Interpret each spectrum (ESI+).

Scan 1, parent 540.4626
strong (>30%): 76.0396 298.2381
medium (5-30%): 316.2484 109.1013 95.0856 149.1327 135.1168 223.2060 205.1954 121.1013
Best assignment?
Composition C32H62NO5+; not identified further. RT = 11.8 min.
Fragment ions: 76.0396 = C2H6NO2+; 95.0856 = C7H11+; 109.1013 = C8H13+; 121.1013 = C9H13+; 135.1168 = C10H15+; 149.1327 = C11H17+; 205.1954 = C15H25+; 223.2060 = C15H27O+; 298.2381 = C17H32NO3+; 316.2484 = C17H34NO4+

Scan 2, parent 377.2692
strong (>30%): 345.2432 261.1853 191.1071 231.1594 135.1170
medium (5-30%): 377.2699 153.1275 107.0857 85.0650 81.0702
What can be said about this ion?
Composition C23H37O4+; not identified further. RT = 11.3 min.
Fragment ions: 81.0702 = C6H9+; 85.0650 = C5H9O+; 107.0857 = C8H11+; 135.1170 = C10H15+; 153.1275 = C10H17O+; 191.1071 = C12H15O2+; 231.1594 = C12H23O4+; 261.1853 = C17H25O2+; 345.2432 = C22H33O3+ (CH4O lost); 377.2699 = C23H37O4+ (precursor)

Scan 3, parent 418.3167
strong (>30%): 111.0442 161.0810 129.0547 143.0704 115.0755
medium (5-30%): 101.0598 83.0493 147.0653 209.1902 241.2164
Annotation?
Composition C22H44NO6+; not identified further. Likely class: Fatty Acyls. RT = 11.1 min.
Fragment ions: 83.0493 = C5H7O+; 101.0598 = C5H9O2+; 111.0442 = C6H7O2+; 115.0755 = C6H11O2+; 129.0547 = C6H9O3+; 143.0704 = C7H11O3+; 147.0653 = C6H11O4+; 161.0810 = C7H13O4+; 209.1902 = C14H25O+; 241.2164 = C15H29O2+

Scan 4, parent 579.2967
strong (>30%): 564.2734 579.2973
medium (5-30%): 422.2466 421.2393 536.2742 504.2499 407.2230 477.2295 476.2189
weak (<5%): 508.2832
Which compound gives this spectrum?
C35H39N4O4+; most likely C35H38N4O4 as [M+H]+. No structure assigned. Likely class: Tetrapyrroles and derivatives. RT = 12.4 min.
Fragment ions: 421.2393 = C28H29N4+; 477.2295 = C30H29N4O2+; 564.2734 = C34H36N4O4+•; 579.2973 = C35H39N4O4+ (precursor)
Chance of each structure for C35H38N4O4 [M+H]+: 13% CCC1=C(C)C2=NC1=CC1=C(C)C3=C(O)CC(=C4NC(=C(C)C5=NC(=C2)C(C(C)=O)=C5C)C(C)C4CCC(=O)OC)C3=N1; 6% CCC(O)=C1C2=NC(=C1C)C=C1NC(=C3CC(=O)C4=C(C)C(=CC5=NC(=C2)C(C)=C5CC)N=C34)C(CCC(=O)OC)C1C; 81% none of these

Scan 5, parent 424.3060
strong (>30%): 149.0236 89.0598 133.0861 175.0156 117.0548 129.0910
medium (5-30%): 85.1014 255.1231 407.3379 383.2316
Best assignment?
Composition C24H42NO5+; not identified further. RT = 11.0 min.
Fragment ions: 85.1014 = C6H13+; 117.0548 = C5H9O3+; 129.0910 = C7H13O2+; 149.0236 = C8H5O3+; 255.1231 = C13H19O5+

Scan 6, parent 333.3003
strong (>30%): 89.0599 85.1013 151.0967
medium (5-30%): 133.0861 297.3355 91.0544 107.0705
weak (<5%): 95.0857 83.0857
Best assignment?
Composition C19H41O4+; not identified further. Likely class: Organooxygen compounds. RT = 11.2 min.
Fragment ions: 83.0857 = C6H11+; 85.1013 = C6H13+; 91.0544 = C7H7+; 95.0857 = C7H11+; 107.0705 = C4H11O3+; 151.0967 = C6H15O4+

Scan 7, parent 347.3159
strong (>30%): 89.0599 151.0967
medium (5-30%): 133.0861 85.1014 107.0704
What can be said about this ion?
Composition C20H43O4+; not identified further. Likely class: Organooxygen compounds. RT = 11.4 min.
Fragment ions: 85.1014 = C6H13+; 107.0704 = C4H11O3+; 151.0967 = C6H15O4+

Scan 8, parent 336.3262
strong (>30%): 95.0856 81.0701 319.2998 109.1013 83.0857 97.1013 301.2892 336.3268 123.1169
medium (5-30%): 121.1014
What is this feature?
C22H42NO+; most likely C22H41NO as [M+H]+. No structure assigned. RT = 12.2 min.
Fragment ions: 81.0701 = C6H9+; 83.0857 = C6H11+; 95.0856 = C7H11+; 97.1013 = C7H13+; 109.1013 = C8H13+; 121.1014 = C9H13+; 123.1169 = C9H15+; 301.2892 = C22H37+ (H2O + NH3 lost); 319.2998 = C22H39O+ (NH3 lost); 336.3268 = C22H42NO+ (precursor)

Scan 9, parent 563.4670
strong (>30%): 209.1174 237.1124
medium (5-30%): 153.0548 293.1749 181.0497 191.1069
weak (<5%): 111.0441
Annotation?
Composition C35H63O5+; not identified further. RT = 12.2 min.
Fragment ions: 111.0441 = C6H7O2+; 153.0548 = C8H9O3+; 181.0497 = C9H9O4+; 191.1069 = C12H15O2+; 209.1174 = C12H17O3+; 237.1124 = C13H17O4+; 293.1749 = C17H25O4+

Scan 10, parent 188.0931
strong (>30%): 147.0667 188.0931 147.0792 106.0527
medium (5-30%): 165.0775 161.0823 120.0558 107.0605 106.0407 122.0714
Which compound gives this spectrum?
Composition C9H10N5+; not identified further. RT = 12.3 min.
Fragment ions: 106.0407 = C5H4N3+ (C4H6N2 lost); 106.0527 = C6H6N2+•; 107.0605 = C6H7N2+ (C3H3N3 lost); 120.0558 = C6H6N3+ (C3H4N2 lost); 122.0714 = C6H8N3+ (C3H2N2 lost); 147.0667 = C7H7N4+ (C2H3N lost); 147.0792 = C8H9N3+•; 161.0823 = C8H9N4+ (HCN lost); 188.0931 = C9H10N5+ (precursor)

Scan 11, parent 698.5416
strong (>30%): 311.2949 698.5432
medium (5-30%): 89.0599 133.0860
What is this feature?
C36H76NO11+; most likely C36H72O11 as [M+NH4]+. No structure assigned. Likely class: Fatty Acyls. RT = 11.9 min.
Fragment ions: 89.0599 = C4H9O2+; 133.0860 = C6H13O3+; 311.2949 = C20H39O2+; 698.5432 = C36H76NO11+ (precursor)
Chance of each structure for C36H72O11 [M+NH4]+: 49% CCCCCCCCCCCCCCCCCC(=O)OCCOCCOCCOCCOCCOCCOCCOCCOCCO; 51% none of these

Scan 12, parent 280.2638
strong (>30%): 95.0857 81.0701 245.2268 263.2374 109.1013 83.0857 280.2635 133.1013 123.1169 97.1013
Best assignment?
Composition C18H34NO+; not identified further. Likely class: Fatty Acyls. RT = 11.3 min.
Fragment ions: 81.0701 = C6H9+; 83.0857 = C6H11+; 95.0857 = C7H11+; 97.1013 = C7H13+; 109.1013 = C8H13+; 123.1169 = C9H15+; 133.1013 = C10H13+; 245.2268 = C18H29+ (H2O + NH3 lost); 263.2374 = C18H31O+ (NH3 lost); 280.2635 = C18H34NO+ (precursor)

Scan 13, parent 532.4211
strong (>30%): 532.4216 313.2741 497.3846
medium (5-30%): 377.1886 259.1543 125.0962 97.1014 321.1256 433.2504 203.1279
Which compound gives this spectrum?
Ion formula probably C29H58NO7+. RT = 11.9 min.
Fragment ions: 97.1014 = C7H13+; 125.0962 = C8H13O+; 203.1279 = C10H19O4+; 259.1543 = C13H23O5+; 313.2741 = C19H37O3+; 497.3846 = C29H53O6+ (H2O + NH3 lost); 532.4216 = C29H58NO7+ (precursor)

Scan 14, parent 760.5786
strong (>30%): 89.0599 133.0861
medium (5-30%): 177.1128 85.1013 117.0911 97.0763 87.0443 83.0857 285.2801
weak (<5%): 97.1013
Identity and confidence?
C38H82NO13+; most likely C38H78O13 as [M+NH4]+. No structure assigned. Likely class: Organooxygen compounds. RT = 11.3 min.
Fragment ions: 83.0857 = C6H11+; 85.1013 = C6H13+; 87.0443 = C4H7O2+; 89.0599 = C4H9O2+; 97.1013 = C7H13+; 117.0911 = C6H13O2+; 133.0861 = C6H13O3+; 177.1128 = C8H17O4+
Chance of each structure for C38H78O13 [M+NH4]+: 30% CCCCCCCCCCCCCCOCCOCCOCCOCCOCCOCCOCCOCCOCCOCCOCCOCCO; 70% none of these

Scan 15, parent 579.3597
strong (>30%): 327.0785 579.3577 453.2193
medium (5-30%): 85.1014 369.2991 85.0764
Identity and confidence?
C36H52O4P+; most likely C36H51O4P as [M+H]+. No structure assigned. Likely class: Organic phosphoric acids and derivatives. RT = 12.0 min.
Fragment ions: 85.1014 = C6H13+; 327.0785 = C18H16O4P+; 453.2193 = C27H34O4P+; 579.3577 = C36H52O4P+ (precursor)
Chance of each structure for C36H51O4P [M+H]+: 5% bis(4-nonylphenyl) phenyl phosphate, CCCCCCCCCc1ccc(OP(=O)(Oc2ccccc2)Oc2ccc(CCCCCCCCC)cc2)cc1; 5% bis(2-nonylphenyl) phenyl phosphate, CCCCCCCCCc1ccccc1OP(=O)(Oc1ccccc1)Oc1ccccc1CCCCCCCCC; 90% none of these

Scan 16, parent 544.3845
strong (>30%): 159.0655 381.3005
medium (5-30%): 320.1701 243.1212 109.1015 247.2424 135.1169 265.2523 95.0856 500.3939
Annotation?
Composition C29H54NO8+; not identified further. RT = 11.4 min.
Fragment ions: 95.0856 = C7H11+; 109.1015 = C8H13+; 135.1169 = C10H15+; 159.0655 = C7H11O4+; 247.2424 = C18H31+; 265.2523 = C18H33O+; 320.1701 = C14H26NO7+; 381.3005 = C23H41O4+; 500.3939 = C28H54NO6+ (CO2 lost)

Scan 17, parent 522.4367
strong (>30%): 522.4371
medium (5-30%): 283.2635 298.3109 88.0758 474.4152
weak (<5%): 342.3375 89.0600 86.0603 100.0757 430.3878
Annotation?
Ion formula probably C28H60NO7+. RT = 11.6 min.
Fragment ions: 86.0603 = C4H8NO+; 88.0758 = C4H10NO+; 100.0757 = C5H10NO+; 283.2635 = C18H35O2+; 298.3109 = C19H40NO+; 342.3375 = C21H44NO2+; 430.3878 = C25H52NO4+ (C3H8O3 lost); 474.4152 = C27H56NO5+ (CH4O2 lost); 522.4371 = C28H60NO7+ (precursor)

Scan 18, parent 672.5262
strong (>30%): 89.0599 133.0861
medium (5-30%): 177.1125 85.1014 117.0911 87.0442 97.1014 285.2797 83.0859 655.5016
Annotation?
C34H74NO11+; most likely C34H70O11 as [M+NH4]+. No structure assigned. Likely class: Organooxygen compounds. RT = 11.3 min.
Fragment ions: 83.0859 = C6H11+; 85.1014 = C6H13+; 87.0442 = C4H7O2+; 89.0599 = C4H9O2+; 97.1014 = C7H13+; 117.0911 = C6H13O2+; 133.0861 = C6H13O3+; 177.1125 = C8H17O4+; 285.2797 = C18H37O2+; 655.5016 = C34H71O11+ (NH3 lost)
Chance of each structure for C34H70O11 [M+NH4]+: 50% CCCCCCCCCCCCCCOCCOCCOCCOCCOCCOCCOCCOCCOCCOCCO; 50% none of these

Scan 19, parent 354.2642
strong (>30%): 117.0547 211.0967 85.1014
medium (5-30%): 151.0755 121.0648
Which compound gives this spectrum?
Composition C20H36NO4+; not identified further. RT = 11.0 min.
Fragment ions: 85.1014 = C6H13+; 117.0547 = C5H9O3+; 121.0648 = C8H9O+; 151.0755 = C9H11O2+; 211.0967 = C11H15O4+

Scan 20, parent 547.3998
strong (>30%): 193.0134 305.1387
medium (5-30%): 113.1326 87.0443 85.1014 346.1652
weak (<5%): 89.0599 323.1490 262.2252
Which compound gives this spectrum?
Composition C33H55O6+; not identified further. Likely class: Benzene and substituted derivatives. RT = 11.0 min.
Fragment ions: 85.1014 = C6H13+; 87.0443 = C4H7O2+; 113.1326 = C8H17+; 193.0134 = C9H5O5+; 305.1387 = C17H21O5+; 323.1490 = C17H23O6+

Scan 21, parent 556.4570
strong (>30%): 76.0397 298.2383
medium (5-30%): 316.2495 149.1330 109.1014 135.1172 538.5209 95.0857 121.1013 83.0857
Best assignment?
Composition C32H62NO6+; not identified further. Likely class: Carboxylic acids and derivatives. RT = 12.6 min.
Fragment ions: 76.0397 = C2H6NO2+; 83.0857 = C6H11+; 95.0857 = C7H11+; 109.1014 = C8H13+; 121.1013 = C9H13+; 135.1172 = C10H15+; 149.1330 = C11H17+; 298.2383 = C17H32NO3+; 316.2495 = C17H34NO4+

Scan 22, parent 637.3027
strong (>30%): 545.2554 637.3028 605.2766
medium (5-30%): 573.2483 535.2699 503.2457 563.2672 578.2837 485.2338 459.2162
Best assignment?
C37H41N4O6+; most likely C37H40N4O6 as [M+H]+. No structure assigned. Likely class: Tetrapyrroles and derivatives. RT = 11.8 min.
Fragment ions: 459.2162 = C29H31O5+; 535.2699 = C33H35N4O3+; 545.2554 = C34H33N4O3+ (C3H8O3 lost); 573.2483 = C35H33N4O4+ (C2H8O2 lost); 605.2766 = C36H37N4O5+ (CH4O lost); 637.3028 = C37H41N4O6+ (precursor)
Chance of each structure for C37H40N4O6 [M+H]+: 26% C=Cc1c(C)c2cc3nc(c(CC(=O)OC)c4nc(cc5[nH]c(cc1[nH]2)c(C)c5CC)C(C)=C4C(=O)OC)C(=CCC(=O)OC)C3C; 3% C=Cc1c(C)c2cc3nc(c(CCC(=O)OC)c4nc(cc5[nH]c(cc1[nH]2)c(C)c5CC)C(C)=C4C(=O)OC)C(CCC(=O)O)=C3C; 71% none of these

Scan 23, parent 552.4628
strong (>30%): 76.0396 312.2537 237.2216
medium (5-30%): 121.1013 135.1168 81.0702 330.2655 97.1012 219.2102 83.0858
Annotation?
Composition C33H62NO5+; not identified further. RT = 11.8 min.
Fragment ions: 76.0396 = C2H6NO2+; 81.0702 = C6H9+; 83.0858 = C6H11+; 97.1012 = C7H13+; 121.1013 = C9H13+; 135.1168 = C10H15+; 219.2102 = C16H27+; 237.2216 = C16H29O+; 312.2537 = C18H34NO3+

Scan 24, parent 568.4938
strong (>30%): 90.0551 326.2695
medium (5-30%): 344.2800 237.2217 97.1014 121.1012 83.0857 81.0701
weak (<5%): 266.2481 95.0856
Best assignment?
Composition C34H66NO5+; not identified further. Likely class: Carboxylic acids and derivatives. RT = 12.4 min.
Fragment ions: 81.0701 = C6H9+; 83.0857 = C6H11+; 90.0551 = C3H8NO2+; 95.0856 = C7H11+; 97.1014 = C7H13+; 121.1012 = C9H13+; 237.2217 = C16H29O+; 266.2481 = C17H32NO+; 326.2695 = C19H36NO3+; 344.2800 = C19H38NO4+

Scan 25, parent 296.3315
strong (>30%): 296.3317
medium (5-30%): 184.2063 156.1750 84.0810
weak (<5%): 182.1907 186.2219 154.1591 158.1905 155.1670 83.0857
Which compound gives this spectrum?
Composition C20H42N+; not identified further. RT = 13.0 min.
Fragment ions: 83.0857 = C6H11+; 84.0810 = C5H10N+; 154.1591 = C10H20N+; 156.1750 = C10H22N+; 158.1905 = C10H24N+; 182.1907 = C12H24N+; 184.2063 = C12H26N+; 186.2219 = C12H28N+; 296.3317 = C20H42N+ (precursor)

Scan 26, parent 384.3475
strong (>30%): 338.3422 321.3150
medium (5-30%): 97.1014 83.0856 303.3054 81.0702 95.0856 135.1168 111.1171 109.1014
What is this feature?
C23H46NO3+; most likely C23H45NO3 as [M+H]+. No structure assigned. RT = 11.6 min.
Fragment ions: 81.0702 = C6H9+; 83.0856 = C6H11+; 95.0856 = C7H11+; 97.1014 = C7H13+; 109.1014 = C8H13+; 111.1171 = C8H15+; 135.1168 = C10H15+; 303.3054 = C22H39+ (CH7NO3 lost); 321.3150 = C22H41O+ (CH5NO2 lost); 338.3422 = C22H44NO+ (CH2O2 lost)
Chance of each structure for C23H45NO3 [M+H]+: 14% 23-amino-23-oxotricosanoic acid, NC(=O)CCCCCCCCCCCCCCCCCCCCCC(=O)O; 86% none of these

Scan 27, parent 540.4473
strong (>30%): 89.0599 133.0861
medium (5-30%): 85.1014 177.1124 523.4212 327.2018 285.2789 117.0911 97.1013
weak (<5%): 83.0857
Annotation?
C28H62NO8+; most likely C28H58O8 as [M+NH4]+. No structure assigned. Likely class: Organooxygen compounds. RT = 11.3 min.
Fragment ions: 83.0857 = C6H11+; 85.1014 = C6H13+; 97.1013 = C7H13+; 117.0911 = C6H13O2+; 285.2789 = C18H37O2+; 327.2018 = C14H31O8+; 523.4212 = C28H59O8+ (NH3 lost)
Chance of each structure for C28H58O8 [M+NH4]+: 50% CCCCCCCCCCCCCCOCCOCCOCCOCCOCCOCCOCCO; 50% none of these

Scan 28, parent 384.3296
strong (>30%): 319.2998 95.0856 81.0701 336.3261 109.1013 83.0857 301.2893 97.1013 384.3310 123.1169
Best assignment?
C23H46NOS+; most likely C23H45NOS as [M+H]+. No structure assigned. RT = 12.0 min.
Fragment ions: 81.0701 = C6H9+; 83.0857 = C6H11+; 95.0856 = C7H11+; 97.1013 = C7H13+; 109.1013 = C8H13+; 123.1169 = C9H15+; 301.2893 = C22H37+ (CH9NOS lost); 319.2998 = C22H39O+ (CH7NS lost); 336.3261 = C22H42NO+ (CH4S lost); 384.3310 = C23H46NOS+ (precursor)

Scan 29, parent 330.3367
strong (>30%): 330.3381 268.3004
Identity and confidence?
C20H44NO2+; most likely C20H43NO2 as [M+H]+. No structure assigned. RT = 13.1 min.
Fragment ions: 268.3004 = C18H38N+ (C2H6O2 lost); 330.3381 = C20H44NO2+ (precursor)

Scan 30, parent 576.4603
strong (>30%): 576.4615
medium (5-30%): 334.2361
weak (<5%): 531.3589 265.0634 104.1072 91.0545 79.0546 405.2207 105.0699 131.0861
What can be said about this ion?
C33H63NNaO5+; most likely C33H63NO5 as [M+Na]+. No structure assigned. Likely class: Carboxylic acids and derivatives. RT = 13.1 min.
Fragment ions: 79.0546 = C6H7+; 91.0545 = C7H7+; 104.1072 = C5H14NO+; 105.0699 = C8H9+; 131.0861 = C10H11+; 334.2361 = C18H33NNaO3+; 576.4615 = C33H63NNaO5+ (precursor)
Chance of each structure for C33H63NO5 [M+Na]+: 10% NAGly 15:0/16:0, CCCCCCCCCCCCCCC(=O)OC(CCCCCCCC)CCCCCCC(=O)NCC(=O)O; 6% Topostin B-553, CCCCCCCCCCCCCC(CC(=O)NCC(=O)O)OC(=O)CCCCCCCCCCCC(C)C; 84% none of these

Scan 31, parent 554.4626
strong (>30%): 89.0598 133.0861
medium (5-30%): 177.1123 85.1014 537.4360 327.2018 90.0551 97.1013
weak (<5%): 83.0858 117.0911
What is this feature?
Composition C29H64NO8+; not identified further. Likely class: Organooxygen compounds. RT = 11.6 min.
Fragment ions: 83.0858 = C6H11+; 85.1014 = C6H13+; 97.1013 = C7H13+; 117.0911 = C6H13O2+; 327.2018 = C14H31O8+; 537.4360 = C29H61O8+ (NH3 lost)

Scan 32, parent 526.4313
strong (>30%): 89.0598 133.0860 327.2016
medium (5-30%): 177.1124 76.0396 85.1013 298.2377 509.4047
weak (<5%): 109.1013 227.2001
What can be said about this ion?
C27H60NO8+; most likely C27H56O8 as [M+NH4]+. No structure assigned. RT = 11.0 min.
Fragment ions: 85.1013 = C6H13+; 109.1013 = C8H13+; 227.2001 = C14H27O2+; 327.2016 = C14H31O8+; 509.4047 = C27H57O8+ (NH3 lost)
Chance of each structure for C27H56O8 [M+NH4]+: 19% CCCCCCCCCCCCCOCCOCCOCCOCCOCCOCCOCCO; 10% CCCCCCCCCCCC(C)OCCOCCOCCOCCOCCOCCOCCO (in silico); 71% none of these

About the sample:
Source given for the study: environmental samples
Instrument: Q Exactive
Material: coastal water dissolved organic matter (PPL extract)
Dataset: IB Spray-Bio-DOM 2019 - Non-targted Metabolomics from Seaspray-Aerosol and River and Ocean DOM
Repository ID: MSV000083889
